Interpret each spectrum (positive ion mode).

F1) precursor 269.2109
{55.055, 0.45} C4H7+
{57.071, 0.81} C4H9+
{67.055, 0.72} C5H7+
{69.070, 0.59} C5H9+
{71.086, 0.44} C5H11+
{79.055, 0.38} C6H7+
{81.070, 1.00} C6H9+
{83.086, 0.40} C6H11+
{84.960, 0.24}
{93.070, 0.43} C7H9+
{95.086, 0.92} C7H11+
{97.101, 0.28} C7H13+
{107.086, 0.30} C8H11+
{109.101, 0.45} C8H13+
{121.101, 0.31} C9H13+
{135.117, 0.24} C10H15+
{136.062, 0.77}
{188.896, 0.37}
{216.891, 0.87}
{244.886, 0.79}
{246.881, 0.25}
{251.201, 0.50} C16H27O2+
Result: Ion formula C16H29O3+; adduct and structure open. (p = 0.97). It comes off at 82 s.

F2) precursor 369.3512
{57.071, 0.17} C4H9+
{67.055, 0.27} C5H7+
{69.070, 0.20} C5H9+
{81.070, 0.64} C6H9+
{83.086, 0.23} C6H11+
{91.055, 0.15} C7H7+
{93.070, 0.26} C7H9+
{95.086, 0.48} C7H11+
{97.101, 0.15} C7H13+
{105.070, 0.32} C8H9+
{107.086, 0.23} C8H11+
{109.101, 0.45} C8H13+
{119.085, 0.22} C9H11+
{121.101, 0.17} C9H13+
{123.117, 0.15} C9H15+
{133.101, 0.26} C10H13+
{135.117, 0.36} C10H15+
{147.117, 0.59} C11H15+
{149.132, 0.15} C11H17+
{161.132, 0.44} C12H17+
{175.148, 0.16} C13H19+
{369.351, 1.00} C27H45+ (precursor)
Result: Ion formula C27H45+; adduct and structure open. Class: Steroids and steroid derivatives. (p = 1.00). It comes off at 87 s.

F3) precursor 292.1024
{60.045, 0.24} C2H6NO+
{67.055, 0.56} C5H7+
{69.070, 0.18} C5H9+
{79.055, 0.29} C6H7+
{81.070, 0.80} C6H9+
{84.045, 0.23} C4H6NO+
{84.960, 0.47}
{95.086, 0.58} C7H11+
{107.086, 0.26} C8H11+
{109.101, 0.30} C8H13+
{121.029, 1.00} C7H5O2+
{121.102, 0.18} C9H13+
{123.044, 0.17} C7H7O2+
{151.111, 0.19}
{167.034, 0.73} C8H7O4+
{197.045, 0.28} C9H9O5+
{248.902, 0.20}
{267.882, 0.54}
{270.885, 0.32}
{274.092, 0.54}
{290.138, 0.29}
{292.104, 0.23} C11H18NO8+ (precursor)
Result: Ion formula C11H18NO8+; adduct and structure open. (p = 0.99). It comes off at 109 s.

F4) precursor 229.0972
{55.055, 0.10} C4H7+
{55.935, 0.07}
{57.071, 0.06}
{67.055, 0.11} C5H7+
{69.071, 0.11} C5H9+
{79.055, 0.07} C6H7+
{81.070, 0.14} C6H9+
{83.086, 0.08}
{84.960, 0.13}
{93.070, 0.10} C7H9+
{95.086, 0.13}
{109.101, 0.08}
{127.033, 0.06}
{128.951, 0.07}
{182.908, 0.06}
{183.056, 0.12} C11H7N2O+
{185.083, 0.07} C12H11NO+•
{200.070, 0.14} C12H10NO2+
{200.919, 0.11}
{211.086, 0.60} C13H11N2O+
{212.089, 0.09}
{229.097, 1.00} C13H13N2O2+ (precursor)
Result: Ion formula probably C13H13N2O2+. (p = 0.76). It comes off at 117 s.

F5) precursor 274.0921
{60.045, 0.24} C2H6NO+
{67.055, 0.10} C5H7+
{79.055, 0.21} C6H7+
{81.070, 0.09} C6H9+
{84.960, 0.42}
{93.070, 0.09} C7H9+
{95.049, 0.16} C6H7O+
{95.086, 0.19} C7H11+
{96.045, 0.08} C5H6NO+
{97.065, 0.23} C6H9O+
{120.045, 0.09} C7H6NO+
{121.028, 1.00} C7H5O2+
{123.044, 0.09} C7H7O2+
{136.039, 0.09} C7H6NO2+
{150.055, 0.10} C8H8NO2+
{151.039, 0.24} C8H7O3+
{167.034, 0.55} C8H7O4+
{179.034, 0.19} C9H7O4+
{197.045, 0.31} C9H9O5+
{228.102, 0.28}
{234.952, 0.17}
{274.092, 0.62} C11H16NO7+ (precursor)
Result: Ion formula C11H16NO7+; adduct and structure open. May be an in-source fragment. (p = 1.00). It comes off at 121 s.

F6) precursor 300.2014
{55.055, 0.04}
{57.071, 0.10} C4H9+
{67.055, 0.05} C5H7+
{69.070, 0.08} C5H9+
{70.066, 0.02}
{71.086, 0.04}
{79.055, 0.02}
{81.070, 0.08} C6H9+
{83.086, 0.06} C6H11+
{84.960, 0.04}
{87.044, 0.02}
{89.060, 1.00} C4H9O2+ (piece *CCOCCO)
{90.064, 0.04}
{95.086, 0.08} C7H11+
{97.101, 0.05} C7H13+
{109.101, 0.05} C8H13+
{133.086, 0.50} C6H13O3+ (piece *CCOCCOCCO)
{177.112, 0.17}
{195.123, 0.05} C8H19O5+ (piece *OCCOCCOCCOCCO)
{278.896, 0.02}
{283.175, 0.81} C12H27O7+
{284.178, 0.11}
Result: C12H26O7, seen as [M+NH4]+; assigned to Hexaethylene glycol, OCCOCCOCCOCCOCCOCCO. Class: Organooxygen compounds. (p = 0.90). It comes off at 124 s.
Ranked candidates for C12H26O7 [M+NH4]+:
- Hexaethylene glycol, OCCOCCOCCOCCOCCOCCO: 0.90
- something else: 0.10

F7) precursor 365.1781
{69.070, 0.07} C5H9+
{70.066, 0.31} C4H8N+
{72.081, 0.05} C4H10N+
{79.055, 0.05}
{84.081, 0.25} C5H10N+
{84.960, 0.06}
{86.097, 0.08} C5H12N+
{91.055, 0.08}
{129.102, 0.10} C6H13N2O+
{138.056, 0.08}
{152.056, 0.09}
{188.108, 0.05} C12H14NO+
{191.094, 0.21} C9H11N4O+
{206.117, 0.72} C10H14N4O+•
{216.101, 0.08}
{217.108, 0.07} C11H13N4O+
{303.228, 0.07}
{347.166, 0.88} C21H20FN4+
{348.172, 0.07}
{363.162, 0.07}
{363.250, 0.30}
{365.179, 1.00} C21H22FN4O+ (precursor)
Result: Best formula C21H21FN4O as [M+H]+; not identified further. It comes off at 125 s.

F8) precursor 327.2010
{67.055, 0.01}
{69.071, 0.01}
{70.066, 0.04}
{71.086, 0.03}
{72.081, 0.03}
{81.070, 0.03}
{84.960, 0.01}
{87.045, 0.04}
{89.060, 1.00} C4H9O2+ (piece *CCOCCO)
{90.064, 0.04}
{95.086, 0.01}
{107.085, 0.02}
{133.086, 0.55} C6H13O3+ (piece *CCOCCOCCO)
{134.090, 0.03}
{177.112, 0.11} C8H17O4+ (piece *CCOCCOCCOCCO)
{210.055, 0.07}
{210.091, 0.04}
{238.086, 0.13}
{239.090, 0.01}
{282.076, 0.07}
{310.107, 0.09}
{327.202, 0.10} C14H31O8+ (precursor)
Result: C14H30O8, seen as [M+H]+; assigned to heptaethylene glycol, OCCOCCOCCOCCOCCOCCOCCO. (p = 0.96). It comes off at 128 s.
Ranked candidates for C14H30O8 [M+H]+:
- heptaethylene glycol, OCCOCCOCCOCCOCCOCCOCCO: 0.96
- something else: 0.04

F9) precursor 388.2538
{70.066, 0.01}
{73.065, 0.02}
{84.081, 0.01}
{86.097, 0.01}
{87.044, 0.04} C4H7O2+
{89.060, 1.00} C4H9O2+ (piece *CCOCCO)
{90.063, 0.04}
{106.053, 0.01}
{108.045, 0.01}
{131.070, 0.01}
{133.086, 0.56} C6H13O3+ (piece *CCOCCOCCO)
{134.089, 0.04}
{177.112, 0.19} C8H17O4+ (piece *CCOCCOCCOCCO)
{221.139, 0.04}
{239.149, 0.02}
{265.165, 0.02}
{283.174, 0.03}
{327.202, 0.03}
{371.227, 0.41} C16H35O9+
{372.231, 0.07}
{388.255, 0.01} C16H38NO9+ (precursor)
Result: C16H34O9, seen as [M+NH4]+; assigned to Octaethylene glycol, OCCOCCOCCOCCOCCOCCOCCOCCO. (p = 0.91). It comes off at 129 s.
Ranked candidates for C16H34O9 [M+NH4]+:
- Octaethylene glycol, OCCOCCOCCOCCOCCOCCOCCOCCO: 0.91
- something else: 0.09

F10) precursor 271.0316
{65.039, 0.08} C5H5+
{68.050, 0.09}
{78.034, 0.01}
{79.018, 0.01}
{80.050, 0.02} C5H6N+
{92.050, 0.44} C6H6N+ (piece *c1ccc(N)cc1)
{93.053, 0.02}
{96.045, 0.01}
{108.045, 0.64} C6H6NO+
{109.048, 0.03}
{110.060, 0.05} C6H8NO+
{116.028, 0.04} C3H6N3S+
{156.011, 1.00} C6H6NO2S+ (piece *S(=O)(=O)c1ccc(N)cc1)
{157.015, 0.06}
{158.007, 0.01}
{271.031, 0.21} C9H11N4O2S2+ (precursor)
Result: Putatively sulfamethizole (C9H10N4O2S2, [M+H]+): Cc1nnc(NS(=O)(=O)c2ccc(N)cc2)s1. Belongs to Benzenoids / Benzene and substituted derivatives. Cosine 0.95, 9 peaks. It comes off at 129 s.

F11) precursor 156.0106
{53.039, 0.01}
{55.019, 0.01}
{65.039, 0.45} C5H5+
{66.042, 0.02}
{68.050, 0.19} C4H6N+
{69.034, 0.02}
{72.938, 0.13}
{78.034, 0.03}
{79.018, 0.03}
{80.050, 0.07} C5H6N+
{90.948, 0.02}
{92.050, 0.99} C6H6N+
{93.053, 0.06}
{96.045, 0.03}
{106.992, 0.01}
{108.045, 1.00} C6H6NO+
{109.048, 0.06}
{110.060, 0.19}
{111.064, 0.01}
{113.964, 0.15} C3NO2S+
{120.056, 0.01}
{156.011, 0.08} C6H6NO2S+ (precursor)
Result: Ion formula C6H6NO2S+; adduct and structure open. (p = 1.00). It comes off at 131 s.

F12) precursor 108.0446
{53.039, 0.03}
{67.055, 0.04}
{77.999, 0.10}
{79.055, 0.03}
{80.050, 0.68} C5H6N+
{81.053, 0.05}
{81.070, 0.01}
{82.066, 0.01}
{86.007, 0.03}
{87.005, 0.20}
{91.055, 0.01}
{108.045, 1.00} C6H6NO+ (precursor)
Result: Ion formula C6H6NO+; adduct and structure open. May be an in-source fragment. (p = 0.98). It comes off at 131 s.

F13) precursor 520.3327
{70.066, 0.03}
{73.065, 0.03} C4H9O+
{84.081, 0.03}
{86.097, 0.02}
{87.044, 0.11} C4H7O2+
{89.060, 1.00} C4H9O2+ (piece *CCOCCO)
{90.063, 0.03}
{129.103, 0.02}
{131.070, 0.03} C6H11O3+
{133.086, 0.62} C6H13O3+ (piece *CCOCCOCCO)
{134.089, 0.03}
{136.062, 0.02}
{152.057, 0.02}
{175.097, 0.03} C8H15O4+
{177.112, 0.25} C8H17O4+ (piece *CCOCCOCCOCCO)
{178.116, 0.02}
{221.137, 0.05}
{265.164, 0.02}
{459.281, 0.02}
{503.306, 0.15} C22H47O12+
{504.310, 0.03}
{520.335, 0.02} C22H50NO12+ (precursor)
Result: Level 2: undecaethylene glycol | C22H46O12 | [M+NH4]+ | O(CCOCCO)CCOCCOCCOCCOCCOCCOCCOCCOCCO. (Organooxygen compounds). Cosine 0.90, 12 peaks. It comes off at 133 s.

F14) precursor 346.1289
{136.062, 0.08} C4H10NO4+
{170.096, 0.02}
{196.076, 0.02}
{198.092, 0.02}
{210.091, 0.02}
{226.086, 0.02}
{230.080, 0.02}
{238.086, 0.03}
{240.065, 0.01}
{254.081, 0.05} C15H12NO3+
{272.091, 0.07}
{282.076, 0.06}
{300.086, 1.00} C16H14NO5+
{301.089, 0.18}
{302.101, 0.04}
{307.002, 0.03}
{318.097, 0.26}
{319.100, 0.04}
{346.129, 0.06} C18H20NO6+ (precursor)
Result: C18H20NO6+; most likely C18H19NO6 as [M+H]+. No structure assigned. (p = 0.92). It comes off at 142 s.

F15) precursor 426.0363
{65.039, 0.03}
{68.050, 0.06} C4H6N+
{89.060, 0.02}
{92.050, 0.16} C6H6N+
{93.058, 0.05}
{108.045, 0.41} C6H6NO+
{109.048, 0.02}
{116.028, 0.08} C3H6N3S+
{140.017, 0.03}
{156.011, 1.00} C6H6NO2S+
{156.080, 0.10} C11H10N+
{157.015, 0.06}
{158.007, 0.02}
{183.091, 0.05}
{247.054, 0.02}
{305.032, 0.02}
{311.015, 0.18}
{311.079, 0.07}
{312.018, 0.03}
{329.025, 0.27} C10H11N5O4S2+•
{330.029, 0.03}
{426.035, 0.19} C15H16N5O4S3+ (precursor)
Result: C15H16N5O4S3+; most likely C15H15N5O4S3 as [M+H]+. No structure assigned. Class: Benzene and substituted derivatives. (p = 0.97). It comes off at 144 s.
Ranked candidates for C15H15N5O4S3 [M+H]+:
- Cc1nnc(NS(=O)(=O)c2ccc(NS(=O)(=O)c3ccc(N)cc3)cc2)s1 (in silico): 0.22
- something else: 0.78

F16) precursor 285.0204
{65.039, 0.09} C5H5+
{68.050, 0.08} C4H6N+
{78.034, 0.01} C5H4N+
{79.018, 0.02} C5H3O+
{80.050, 0.02} C5H6N+
{92.050, 0.41} C6H6N+
{93.053, 0.02}
{96.045, 0.01} C5H6NO+
{108.045, 0.64} C6H6NO+
{109.048, 0.03}
{110.060, 0.05} C6H8NO+
{130.017, 0.07} C4H5ClN3+
{156.011, 1.00} C6H6NO2S+
{157.015, 0.06}
{158.006, 0.02}
{285.020, 0.28} C10H10ClN4O2S+ (precursor)
Result: Neutral formula C10H9ClN4O2S ([M+H]+); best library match Sulfachloropyridazine, SMILES Nc1ccc(S(=O)(=O)Nc2ccc(Cl)nn2)cc1. Ambiguous: Sulfaclozine (Nc1ccc(S(=O)(=O)Nc2cncc(Cl)n2)cc1) fits too. Belongs to Benzene and substituted derivatives. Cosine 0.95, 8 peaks. It comes off at 146 s.

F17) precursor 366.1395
{59.050, 0.03}
{60.045, 0.01}
{61.029, 0.03}
{69.034, 0.02}
{81.034, 0.01}
{84.045, 0.03}
{85.029, 0.03}
{91.039, 0.02}
{96.045, 0.16} C5H6NO+
{97.029, 0.03}
{98.060, 0.06} C5H8NO+
{109.029, 0.02}
{126.055, 0.13} C6H8NO2+
{138.055, 1.00} C7H8NO2+
{139.058, 0.07}
{144.066, 0.08} C6H10NO3+
{168.065, 0.30} C8H10NO3+
{169.069, 0.02}
{186.076, 0.11} C8H12NO4+
{204.086, 0.17} C8H14NO5+
{205.090, 0.01}
{366.140, 0.11} C14H24NO10+ (precursor)
Result: [M+H-H2O]+ of C14H25NO11: Gal.beta.1-4GlcNAc, CC(=O)NC1C(O)OC(CO)C(OC2OC(CO)C(O)C(O)C2O)C1O, or an isomer much like it. Class: Organooxygen compounds. (p = 0.97). It comes off at 147 s.
Ranked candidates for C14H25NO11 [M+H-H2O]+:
- Glycan Lacto-N-biose, CC(=O)NC1C(O)OC(CO)C(O)C1OC1OC(CO)C(O)C(O)C1O: 0.06
- Gal.beta.1-4GlcNAc, CC(=O)NC1C(O)OC(CO)C(OC2OC(CO)C(O)C(O)C2O)C1O: 0.04
- something else: 0.90

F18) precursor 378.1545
{91.054, 0.02}
{138.055, 0.02}
{160.112, 0.06} C11H14N+
{162.091, 0.02}
{172.112, 0.02}
{176.107, 0.03}
{188.107, 0.28} C12H14NO+
{189.111, 0.03}
{204.102, 0.03}
{216.102, 1.00} C13H14NO2+
{217.106, 0.19}
{218.117, 0.08} C13H16NO2+
{332.075, 0.03}
{350.161, 0.01}
{378.157, 0.01} C19H24NO7+ (precursor)
Result: Ion formula C19H24NO7+; adduct and structure open. (p = 0.98). It comes off at 148 s.

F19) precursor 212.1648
{55.055, 0.43} C4H7+
{57.071, 0.38} C4H9+
{67.055, 0.63} C5H7+
{69.070, 0.46} C5H9+
{71.050, 0.21} C4H7O+
{79.055, 0.37} C6H7+
{81.070, 1.00} C6H9+
{83.050, 0.22} C5H7O+
{83.086, 0.38} C6H11+
{85.065, 0.20} C5H9O+
{88.076, 0.42}
{91.055, 0.32} C7H7+
{93.070, 0.53} C7H9+
{95.050, 0.22} C6H7O+
{95.086, 0.70} C7H11+
{97.065, 0.29} C6H9O+
{105.070, 0.23} C8H9+
{107.086, 0.31} C8H11+
{109.101, 0.32} C8H13+
{147.117, 0.20} C11H15+
{149.132, 0.35} C11H17+
{212.163, 0.20} C12H22NO2+ (precursor)
Result: Ion formula C12H22NO2+; adduct and structure open. (p = 0.93). It comes off at 149 s.

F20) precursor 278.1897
{58.066, 0.05} C3H8N+
{84.081, 0.13} C5H10N+
{91.055, 0.53} C7H7+
{92.058, 0.03}
{105.070, 0.40} C8H9+
{106.073, 0.03}
{115.054, 0.03} C9H7+
{117.070, 0.36} C9H9+
{118.073, 0.03}
{129.070, 0.06} C10H9+
{155.085, 0.10} C12H11+
{178.078, 0.06} C14H10+•
{179.085, 0.06} C14H11+
{191.085, 0.23} C15H11+
{192.090, 0.04}
{203.085, 0.05}
{204.093, 0.05}
{205.101, 0.11} C16H13+
{218.109, 0.12} C17H14+•
{233.132, 0.32}
{234.135, 0.06}
{278.190, 1.00} C20H24N+ (precursor)
Result: Ion formula C20H24N+; adduct and structure open. Class: Dibenzocycloheptenes. (p = 1.00). It comes off at 149 s.

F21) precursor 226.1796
{55.055, 0.49} C4H7+
{56.965, 0.26}
{57.071, 0.36} C4H9+
{67.055, 0.41} C5H7+
{69.070, 0.38} C5H9+
{79.055, 0.22} C6H7+
{81.070, 0.60} C6H9+
{83.086, 0.46} C6H11+
{91.054, 0.18}
{93.070, 0.34} C7H9+
{95.086, 0.52} C7H11+
{97.065, 0.16} C6H9O+
{97.101, 0.27} C7H13+
{107.086, 0.34} C8H11+
{109.102, 0.21} C8H13+
{111.081, 0.16} C7H11O+
{121.101, 0.27} C9H13+
{163.148, 0.25} C12H19+
{180.174, 0.46} C12H22N+
{208.169, 0.18}
{209.153, 0.68}
{226.180, 1.00} C13H24NO2+ (precursor)
Result: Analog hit: FA 13:1;O2 | [M+H-H2O]+ | delta -0.9840 | +HN -O. That gives C13H24NO2+. The scaffold is a hypothesis. It comes off at 152 s.

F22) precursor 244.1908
{55.055, 0.12} C4H7+
{56.965, 0.62}
{57.071, 0.09} C4H9+
{67.055, 0.11} C5H7+
{69.070, 0.16} C5H9+
{79.055, 0.10} C6H7+
{81.070, 0.21} C6H9+
{83.086, 0.16} C6H11+
{93.070, 0.09} C7H9+
{95.086, 0.17} C7H11+
{97.102, 0.09} C7H13+
{107.086, 0.14} C8H11+
{121.101, 0.09} C9H13+
{163.148, 0.12} C12H19+
{173.058, 0.51}
{180.174, 0.19} C12H22N+
{213.054, 0.19}
{214.062, 0.17}
{222.059, 0.13}
{226.180, 1.00} C13H24NO2+
{227.183, 0.16}
{230.079, 0.16}
Result: Ion formula C13H26NO3+; adduct and structure open. (p = 0.99). It comes off at 152 s.

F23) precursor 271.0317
{55.055, 0.02}
{57.071, 0.02}
{65.039, 0.07} C5H5+
{67.055, 0.02}
{68.050, 0.10}
{69.070, 0.02}
{79.055, 0.01}
{81.070, 0.04}
{83.086, 0.02}
{92.050, 0.32} C6H6N+ (piece *c1ccc(N)cc1)
{93.053, 0.02}
{93.070, 0.02}
{95.086, 0.03}
{96.044, 0.02}
{108.045, 0.59} C6H6NO+
{109.048, 0.04}
{110.060, 0.06} C6H8NO+
{116.028, 0.06} C3H6N3S+
{156.011, 1.00} C6H6NO2S+ (piece *S(=O)(=O)c1ccc(N)cc1)
{157.015, 0.06}
{251.200, 0.02}
{271.031, 0.25} C9H11N4O2S2+ (precursor)
Result: Neutral formula C9H10N4O2S2 ([M+H]+); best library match sulfamethizole, SMILES Cc1nnc(NS(=O)(=O)c2ccc(N)cc2)s1. Compound class: Benzenoids > Benzene and substituted derivatives. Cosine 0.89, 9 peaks. It comes off at 154 s.

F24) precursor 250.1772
{55.055, 0.04} C4H7+
{57.071, 0.04} C4H9+
{59.050, 0.09} C3H7O+
{67.055, 0.09} C5H7+
{69.070, 0.05} C5H9+
{71.050, 0.04} C4H7O+
{79.055, 0.07} C6H7+
{81.034, 0.04} C5H5O+
{81.070, 0.11} C6H9+
{91.055, 0.07} C7H7+
{93.070, 0.08} C7H9+
{95.050, 0.04} C6H7O+
{95.086, 0.10} C7H11+
{105.070, 0.07} C8H9+
{107.049, 0.04} C7H7O+
{107.086, 0.06} C8H11+
{109.101, 0.04} C8H13+
{119.086, 0.04} C9H11+
{133.101, 0.04} C10H13+
{135.080, 0.04} C9H11O+
{149.059, 0.04}
{250.177, 1.00} C13H25NNaO2+ (precursor)
Result: Ion formula C13H25NNaO2+; adduct and structure open. This ion alone may not settle the call. (p = 0.96). It comes off at 155 s.

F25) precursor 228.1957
{55.055, 0.31} C4H7+
{57.071, 0.07} C4H9+
{67.055, 0.51} C5H7+
{69.070, 0.23} C5H9+
{79.055, 0.10} C6H7+
{81.070, 0.57} C6H9+
{83.086, 0.35} C6H11+
{91.055, 0.07} C7H7+
{93.070, 0.12} C7H9+
{95.086, 1.00} C7H11+
{97.065, 0.08} C6H9O+
{97.101, 0.19} C7H13+
{107.086, 0.08} C8H11+
{109.101, 0.52} C8H13+
{111.081, 0.08} C7H11O+
{119.086, 0.10} C9H11+
{133.101, 0.12} C10H13+
{147.117, 0.07} C11H15+
{175.148, 0.41} C13H19+
{193.159, 0.24} C13H21O+
{211.169, 0.10} C13H23O2+
{228.195, 0.16} C13H26NO2+ (precursor)
Result: Ion formula probably C13H26NO2+. (p = 0.83). It comes off at 155 s.

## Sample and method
Sample origin: Mus musculus
Instrument: Q Exactive
Study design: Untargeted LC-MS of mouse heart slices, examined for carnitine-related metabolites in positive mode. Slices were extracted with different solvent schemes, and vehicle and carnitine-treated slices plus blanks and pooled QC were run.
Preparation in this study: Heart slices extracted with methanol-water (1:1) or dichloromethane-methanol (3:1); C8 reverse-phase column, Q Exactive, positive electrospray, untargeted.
Method: C8 column, positive mode, Q Exactive
Run type: standard
Dataset: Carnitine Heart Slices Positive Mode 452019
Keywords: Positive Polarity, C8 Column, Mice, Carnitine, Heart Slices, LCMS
